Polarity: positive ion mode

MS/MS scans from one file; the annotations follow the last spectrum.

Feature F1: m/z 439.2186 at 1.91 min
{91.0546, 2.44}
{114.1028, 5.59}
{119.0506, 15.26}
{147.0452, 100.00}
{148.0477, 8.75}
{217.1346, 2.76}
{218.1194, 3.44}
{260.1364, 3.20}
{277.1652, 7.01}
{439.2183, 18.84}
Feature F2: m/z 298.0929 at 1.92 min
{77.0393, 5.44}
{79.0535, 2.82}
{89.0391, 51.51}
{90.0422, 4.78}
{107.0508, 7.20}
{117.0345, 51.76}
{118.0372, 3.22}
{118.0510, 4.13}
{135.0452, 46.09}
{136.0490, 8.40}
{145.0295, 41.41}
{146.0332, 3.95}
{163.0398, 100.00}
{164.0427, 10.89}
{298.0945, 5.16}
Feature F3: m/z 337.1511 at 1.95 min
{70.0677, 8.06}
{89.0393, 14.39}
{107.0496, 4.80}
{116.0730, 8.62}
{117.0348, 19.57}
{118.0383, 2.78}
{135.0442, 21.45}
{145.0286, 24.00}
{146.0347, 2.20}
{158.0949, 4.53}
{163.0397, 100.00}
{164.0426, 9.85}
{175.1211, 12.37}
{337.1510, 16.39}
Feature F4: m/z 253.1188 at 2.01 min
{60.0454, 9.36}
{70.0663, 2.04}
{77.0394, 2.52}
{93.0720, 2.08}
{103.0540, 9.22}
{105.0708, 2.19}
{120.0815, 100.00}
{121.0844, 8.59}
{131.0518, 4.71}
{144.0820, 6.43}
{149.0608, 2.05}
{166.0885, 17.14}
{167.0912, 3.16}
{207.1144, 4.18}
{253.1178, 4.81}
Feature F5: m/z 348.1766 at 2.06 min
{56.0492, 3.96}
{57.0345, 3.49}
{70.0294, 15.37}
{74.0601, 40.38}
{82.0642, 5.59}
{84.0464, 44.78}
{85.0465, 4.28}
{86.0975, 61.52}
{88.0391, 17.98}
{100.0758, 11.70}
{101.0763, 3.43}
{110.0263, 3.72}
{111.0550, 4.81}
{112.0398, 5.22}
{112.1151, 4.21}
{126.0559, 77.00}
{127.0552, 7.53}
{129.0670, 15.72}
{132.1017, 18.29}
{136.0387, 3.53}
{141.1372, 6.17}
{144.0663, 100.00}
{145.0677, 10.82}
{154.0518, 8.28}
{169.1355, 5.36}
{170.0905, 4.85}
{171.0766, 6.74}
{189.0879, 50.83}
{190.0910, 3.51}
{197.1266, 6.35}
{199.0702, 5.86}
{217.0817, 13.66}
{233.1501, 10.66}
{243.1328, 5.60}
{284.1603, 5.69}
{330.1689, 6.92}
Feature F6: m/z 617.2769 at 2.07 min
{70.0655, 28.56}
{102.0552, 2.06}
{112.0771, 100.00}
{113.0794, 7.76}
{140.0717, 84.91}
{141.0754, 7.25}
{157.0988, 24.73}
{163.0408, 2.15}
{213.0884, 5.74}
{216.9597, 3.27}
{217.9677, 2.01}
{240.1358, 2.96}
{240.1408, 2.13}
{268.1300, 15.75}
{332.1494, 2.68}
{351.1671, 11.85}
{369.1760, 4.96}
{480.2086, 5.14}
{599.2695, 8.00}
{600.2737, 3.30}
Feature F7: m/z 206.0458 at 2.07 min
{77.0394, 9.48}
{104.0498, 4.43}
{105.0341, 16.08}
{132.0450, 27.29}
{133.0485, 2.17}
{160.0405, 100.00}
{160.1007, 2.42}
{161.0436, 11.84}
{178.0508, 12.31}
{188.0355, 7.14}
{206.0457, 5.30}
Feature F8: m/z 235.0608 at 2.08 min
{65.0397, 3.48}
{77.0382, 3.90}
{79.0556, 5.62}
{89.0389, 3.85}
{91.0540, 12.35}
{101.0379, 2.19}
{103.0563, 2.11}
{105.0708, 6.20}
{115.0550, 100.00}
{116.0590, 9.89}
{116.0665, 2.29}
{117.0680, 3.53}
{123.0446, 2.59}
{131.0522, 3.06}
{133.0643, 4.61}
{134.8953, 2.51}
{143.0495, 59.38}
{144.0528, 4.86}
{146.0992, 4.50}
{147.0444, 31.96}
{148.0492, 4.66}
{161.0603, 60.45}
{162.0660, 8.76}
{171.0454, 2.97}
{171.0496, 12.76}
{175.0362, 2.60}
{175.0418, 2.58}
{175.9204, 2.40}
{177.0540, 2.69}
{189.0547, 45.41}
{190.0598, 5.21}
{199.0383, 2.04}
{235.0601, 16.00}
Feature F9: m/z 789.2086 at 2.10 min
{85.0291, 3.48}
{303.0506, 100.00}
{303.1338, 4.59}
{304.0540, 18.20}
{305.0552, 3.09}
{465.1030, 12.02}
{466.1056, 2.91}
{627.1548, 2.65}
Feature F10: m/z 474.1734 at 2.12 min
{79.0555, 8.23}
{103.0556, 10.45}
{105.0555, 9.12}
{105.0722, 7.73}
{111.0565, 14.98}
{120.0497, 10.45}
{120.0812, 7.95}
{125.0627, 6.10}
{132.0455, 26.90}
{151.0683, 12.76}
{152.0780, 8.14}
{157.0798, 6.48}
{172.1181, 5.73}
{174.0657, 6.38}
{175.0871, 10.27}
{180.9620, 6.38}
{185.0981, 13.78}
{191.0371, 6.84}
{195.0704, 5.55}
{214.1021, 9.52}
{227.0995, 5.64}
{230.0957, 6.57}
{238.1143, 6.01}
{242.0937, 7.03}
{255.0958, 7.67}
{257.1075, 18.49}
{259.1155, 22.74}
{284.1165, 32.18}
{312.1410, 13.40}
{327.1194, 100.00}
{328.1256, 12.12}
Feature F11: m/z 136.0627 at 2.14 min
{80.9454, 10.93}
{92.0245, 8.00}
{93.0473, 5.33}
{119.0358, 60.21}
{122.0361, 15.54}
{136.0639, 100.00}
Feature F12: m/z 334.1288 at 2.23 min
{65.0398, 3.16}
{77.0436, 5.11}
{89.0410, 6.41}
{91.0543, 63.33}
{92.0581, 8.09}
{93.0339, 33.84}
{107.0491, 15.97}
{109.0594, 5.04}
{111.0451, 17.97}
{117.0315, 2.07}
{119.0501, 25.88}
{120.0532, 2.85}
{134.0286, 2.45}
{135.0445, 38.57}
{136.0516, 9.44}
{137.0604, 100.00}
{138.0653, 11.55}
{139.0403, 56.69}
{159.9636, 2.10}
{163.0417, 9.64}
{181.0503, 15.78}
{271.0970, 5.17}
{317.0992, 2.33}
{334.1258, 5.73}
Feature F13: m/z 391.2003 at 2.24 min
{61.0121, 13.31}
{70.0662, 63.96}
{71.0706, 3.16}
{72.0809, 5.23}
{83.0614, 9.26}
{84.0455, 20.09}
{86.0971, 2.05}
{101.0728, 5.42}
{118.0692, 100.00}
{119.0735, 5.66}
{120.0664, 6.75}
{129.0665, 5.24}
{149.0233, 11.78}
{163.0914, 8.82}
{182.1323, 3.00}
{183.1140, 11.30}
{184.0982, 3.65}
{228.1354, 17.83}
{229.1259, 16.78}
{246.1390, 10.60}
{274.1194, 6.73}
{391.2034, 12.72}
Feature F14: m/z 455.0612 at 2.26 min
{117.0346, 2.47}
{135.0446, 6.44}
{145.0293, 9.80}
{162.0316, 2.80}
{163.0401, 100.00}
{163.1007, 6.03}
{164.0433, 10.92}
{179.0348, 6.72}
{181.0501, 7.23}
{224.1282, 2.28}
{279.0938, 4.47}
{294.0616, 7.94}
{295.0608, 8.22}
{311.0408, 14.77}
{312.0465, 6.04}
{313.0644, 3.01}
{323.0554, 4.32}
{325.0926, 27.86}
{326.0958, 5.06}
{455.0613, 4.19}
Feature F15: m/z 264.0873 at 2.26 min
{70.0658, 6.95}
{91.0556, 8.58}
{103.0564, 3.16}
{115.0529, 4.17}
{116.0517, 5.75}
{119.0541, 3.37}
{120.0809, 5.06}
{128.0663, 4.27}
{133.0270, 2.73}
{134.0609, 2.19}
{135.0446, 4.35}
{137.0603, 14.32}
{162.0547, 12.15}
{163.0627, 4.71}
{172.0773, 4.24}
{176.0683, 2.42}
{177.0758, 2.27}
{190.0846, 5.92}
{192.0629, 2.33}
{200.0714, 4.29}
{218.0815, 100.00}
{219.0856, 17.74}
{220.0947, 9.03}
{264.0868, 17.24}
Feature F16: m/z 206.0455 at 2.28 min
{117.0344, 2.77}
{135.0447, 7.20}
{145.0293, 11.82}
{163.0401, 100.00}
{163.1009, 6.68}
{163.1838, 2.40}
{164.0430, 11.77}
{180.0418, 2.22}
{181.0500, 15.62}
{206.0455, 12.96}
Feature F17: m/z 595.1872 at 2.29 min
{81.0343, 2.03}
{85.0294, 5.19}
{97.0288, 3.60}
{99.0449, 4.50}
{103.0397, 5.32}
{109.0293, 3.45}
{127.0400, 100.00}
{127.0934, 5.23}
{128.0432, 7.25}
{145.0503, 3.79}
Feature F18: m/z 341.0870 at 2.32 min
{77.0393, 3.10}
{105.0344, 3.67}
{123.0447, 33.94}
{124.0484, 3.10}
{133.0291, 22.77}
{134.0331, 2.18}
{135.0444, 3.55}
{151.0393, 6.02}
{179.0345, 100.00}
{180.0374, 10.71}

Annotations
F1 (439.2186): Likely formula C20H30N4O7 ([M+H]+, ion C20H31N4O7+).
Annotated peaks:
114.1028 C5H12N3+
119.0506 C8H7O+
147.0452 C9H7O2+
277.1652 C13H25O6+ (loss of C7H6N4O)
439.2183 precursor
Chance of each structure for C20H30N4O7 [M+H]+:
N=C(N)NCCCCNC(=O)C=Cc1ccc(OC2OC(CO)C(O)C(O)C2O)cc1 (in silico) 0.20
something else 0.80
F2 (298.0929): Composition C13H16NO7+; not identified further.
Annotated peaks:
77.0393 C6H5+
89.0391 C7H5+
107.0508 C7H7O+ (loss of C6H9NO6)
117.0345 C8H5O+ (loss of C5H11NO6)
118.0510 C4H8NO3+ (loss of C9H8O4)
135.0452 C8H7O2+ (loss of C5H9NO5)
145.0295 C9H5O2+ (loss of C4H11NO5)
163.0398 C9H7O3+ (loss of C4H9NO4)
298.0945 precursor
F3 (337.1511): Likely formula C15H20N4O5 ([M+H]+, ion C15H21N4O5+). Class: Carboxylic acids and derivatives.
Annotated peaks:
89.0393 C7H5+
107.0496 C7H7O+
117.0348 C8H5O+
135.0442 C8H7O2+
145.0286 C9H5O2+ (loss of C6H16N4O3)
163.0397 C9H7O3+ (loss of C6H14N4O2)
337.1510 precursor
Chance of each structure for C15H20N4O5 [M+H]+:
N=C(N)NCCCC(NC(=O)C=Cc1ccc(O)c(O)c1)C(=O)O (in silico) 0.13
something else 0.87
F4 (253.1188): [M+H]+ of C12H16N2O4. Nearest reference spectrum Ser-phe, NC(CO)C(=O)NC(Cc1ccccc1)C(=O)O; the fit is partial, so an isomer is as likely. Belongs to Carboxylic acids and derivatives.
Annotated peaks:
60.0454 C2H6NO+ (loss of C10H11NO3)
70.0663 C4H8N+ (loss of C8H9NO4)
105.0708 C8H9+ (loss of C4H8N2O4)
120.0815 C8H10N+ (loss of C4H7NO4)
144.0820 C10H10N+ (loss of C2H7NO4)
149.0608 C9H9O2+ (loss of C3H8N2O2)
207.1144 C11H15N2O2+ (loss of CH2O2)
253.1178 precursor
F5 (348.1766): Likely formula C14H25N3O7 ([M+H]+, ion C14H26N3O7+).
Annotated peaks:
70.0294 C3H4NO+
74.0601 C3H8NO+
86.0975 C5H12N+
88.0391 C3H6NO2+
100.0758 C5H10NO+
111.0550 C5H7N2O+
112.0398 C5H6NO2+
126.0559 C6H8NO2+
127.0552 C10H7+
129.0670 C5H9N2O2+
132.1017 C6H14NO2+
144.0663 C6H10NO3+
154.0518 C7H8NO3+ (loss of C7H18N2O4)
169.1355 C9H17N2O+ (loss of C5H9NO6)
171.0766 C7H11N2O3+ (loss of C7H15NO4)
189.0879 C7H13N2O4+ (loss of C7H13NO3)
217.0817 C8H13N2O5+ (loss of C6H13NO2)
233.1501 C10H21N2O4+ (loss of C4H5NO3)
284.1603 C13H22N3O4+ (loss of CH2O2 + H2O)
330.1689 C14H24N3O6+ (loss of H2O)
Chance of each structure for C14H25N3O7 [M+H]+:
Asp-Thr-Leu, CC(C)CC(NC(=O)C(NC(=O)C(N)CC(=O)O)C(C)O)C(=O)O 0.10
Asp-Thr-Ile, CCC(C)C(NC(=O)C(NC(=O)C(N)CC(=O)O)C(C)O)C(=O)O 0.08
something else 0.82
F6 (617.2769): Likely formula C25H40N6O12 ([M+H]+, ion C25H41N6O12+). Class: Polypeptides.
Annotated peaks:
70.0655 C4H8N+
112.0771 C6H10NO+
140.0717 C7H10NO2+
157.0988 C7H13N2O2+
268.1300 C12H18N3O4+
599.2695 C25H39N6O11+ (loss of H2O)
Chance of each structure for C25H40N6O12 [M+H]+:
CC(=O)N1CCCC1C(=O)NC(CCC(N)=O)C(=O)NC(C(=O)NC(CCC(=O)O)C(=O)NC(C(=O)O)C(C)O)C(C)O (in silico) 0.19
something else 0.81
F7 (206.0458): Composition C10H8NO4+; not identified further. Class: Quinolines and derivatives.
Annotated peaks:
77.0394 C6H5+ (loss of C4H3NO4)
104.0498 C7H6N+ (loss of C3H2O4)
105.0341 C7H5O+ (loss of C3H3NO3)
132.0450 C8H6NO+ (loss of C2H2O3)
160.0405 C9H6NO2+ (loss of CH2O2)
178.0508 C9H8NO3+ (loss of CO)
188.0355 C10H6NO3+ (loss of H2O)
206.0457 precursor
F8 (235.0608): Composition C12H11O5+; not identified further.
Annotated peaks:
79.0556 C6H7+ (loss of C6H4O5)
91.0540 C7H7+ (loss of C5H4O5)
105.0708 C8H9+ (loss of C4H2O5)
115.0550 C9H7+ (loss of C3H4O5)
143.0495 C10H7O+ (loss of C2H4O4)
147.0444 C9H7O2+ (loss of C3H4O3)
161.0603 C10H9O2+ (loss of C2H2O3)
189.0547 C11H9O3+ (loss of CH2O2)
235.0601 precursor
F9 (789.2086): Composition C33H41O22+; not identified further. Class: Flavonoids.
Annotated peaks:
303.0506 C15H11O7+
465.1030 C21H21O12+
F10 (474.1734): Likely formula C20H23N7O7 ([M+H]+, ion C20H24N7O7+).
Annotated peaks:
79.0555 C6H7+
103.0556 C8H7+
105.0555 C4H9O3+
111.0565 C5H7N2O+
120.0812 C8H10N+
132.0455 C8H6NO+
175.0871 C10H11N2O+
185.0981 C13H13O+
227.0995 C5H15N4O6+
238.1143 C6H16N5O5+
242.0937 C13H12N3O2+
255.0958 C6H15N4O7+
259.1155 C8H15N6O4+
327.1194 C14H19N2O7+ (loss of C6H5N5)
Chance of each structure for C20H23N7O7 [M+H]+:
Folinic acid, Nc1nc(=O)c2c([nH]1)NCC(CNc1ccc(C(=O)NC(CCC(=O)O)C(=O)O)cc1)N2C=O 0.30
CN1C(=O)c2nc(N)nc(=O)n2CC1CNc1ccc(C(=O)NC(CCC(=O)O)C(=O)O)cc1 0.25
10-Formyltetrahydrofolate, Nc1nc2c(c(=O)[nH]1)NC(CN(C=O)c1ccc(C(=O)NC(CCC(=O)O)C(=O)O)cc1)CN2 0.09
Nc1nc(O)c2c(n1)NC(CNc1ccc(C(=O)NC(CCC(=O)O)C(=O)O)cc1)CN2C=O 0.08
CN(c1ccc(C(=O)NC(CCC(=O)O)C(=O)O)cc1)C1CNc2nc(N)[nH]c(=O)c2N1C=O 0.04
something else 0.24
F11 (136.0627): Composition C5H6N5+; not identified further.
Annotated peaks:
92.0245 C4H2N3+ (loss of CH4N2)
119.0358 C5H3N4+ (loss of NH3)
136.0639 precursor
F12 (334.1288): Composition C17H20NO6+; not identified further.
Annotated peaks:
91.0543 C7H7+
93.0339 C6H5O+
107.0491 C7H7O+
111.0451 C6H7O2+
119.0501 C8H7O+
135.0445 C8H7O2+ (loss of C9H13NO4)
137.0604 C8H9O2+ (loss of C9H11NO4)
139.0403 C7H7O3+ (loss of C10H13NO3)
181.0503 C9H9O4+ (loss of C8H11NO2)
271.0970 C16H15O4+ (loss of CH5NO2)
F13 (391.2003): Likely formula C16H30N4O5S ([M+H]+, ion C16H31N4O5S+). Class: Carboxylic acids and derivatives.
Annotated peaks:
61.0121 C2H5S+
70.0662 C4H8N+
72.0809 C4H10N+
83.0614 C4H7N2+
84.0455 C4H6NO+
118.0692 C5H12NS+
120.0664 C4H10NO3+
129.0665 C5H9N2O2+
149.0233 C8H5O3+
163.0914 C6H15N2OS+
183.1140 C9H15N2O2+
228.1354 C10H18N3O3+ (loss of C6H13NO2S)
246.1390 C14H18N2O2+•
391.2034 precursor
Chance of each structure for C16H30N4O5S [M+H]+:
CNC(CCSC)C(=O)NC(CCC(N)=O)C(=O)NC(C(=O)O)C(C)C (in silico) 0.12
something else 0.88
F14 (455.0612): Composition C22H15O11+; not identified further. Another ion of the same compound would help confirm this.
Annotated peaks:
135.0446 C8H7O2+
145.0293 C9H5O2+
163.0401 C9H7O3+
179.0348 C9H7O4+
295.0608 C17H11O5+ (loss of C5H4O6)
323.0554 C18H11O6+ (loss of C4H4O5)
455.0613 precursor
F15 (264.0873): Likely formula C13H13NO5 ([M+H]+, ion C13H14NO5+).
Annotated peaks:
70.0658 C4H8N+ (loss of C9H6O5)
91.0556 C7H7+ (loss of C6H7NO5)
120.0809 C8H10N+ (loss of C5H4O5)
135.0446 C8H7O2+ (loss of C5H7NO3)
137.0603 C8H9O2+ (loss of C5H5NO3)
162.0547 C9H8NO2+ (loss of C4H6O3)
172.0773 C11H10NO+ (loss of C2H4O4)
200.0714 C12H10NO2+ (loss of CH2O2 + H2O)
218.0815 C12H12NO3+ (loss of CH2O2)
264.0868 precursor
F16 (206.0455): Composition C10H8NO4+; not identified further. Class: Cinnamic acids and derivatives.
Annotated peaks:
135.0447 C8H7O2+ (loss of C2HNO2)
145.0293 C9H5O2+ (loss of CH3NO2)
163.0401 C9H7O3+ (loss of HNCO)
206.0455 precursor
F17 (595.1872): Composition C24H35O17+; not identified further. Class: Saccharolipids.
Annotated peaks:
85.0294 C4H5O2+
99.0449 C5H7O2+
103.0397 C4H7O3+
127.0400 C6H7O3+
F18 (341.0870): Level 2: Esculin | C15H16O9 | [M+H]+ | O=c1ccc2cc(OC3OC(CO)C(O)C(O)C3O)c(O)cc2o1 Could also be Cichoriin (O=c1ccc2cc(O)c(OC3OC(CO)C(O)C(O)C3O)cc2o1). Belongs to Phenylpropanoids and polyketides / Coumarins and derivatives.
Annotated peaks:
77.0393 C6H5+
105.0344 C7H5O+
123.0447 C7H7O2+
133.0291 C8H5O2+
135.0444 C8H7O2+
151.0393 C8H7O3+ (loss of C7H10O6)
179.0345 C9H7O4+ (loss of C6H10O5)
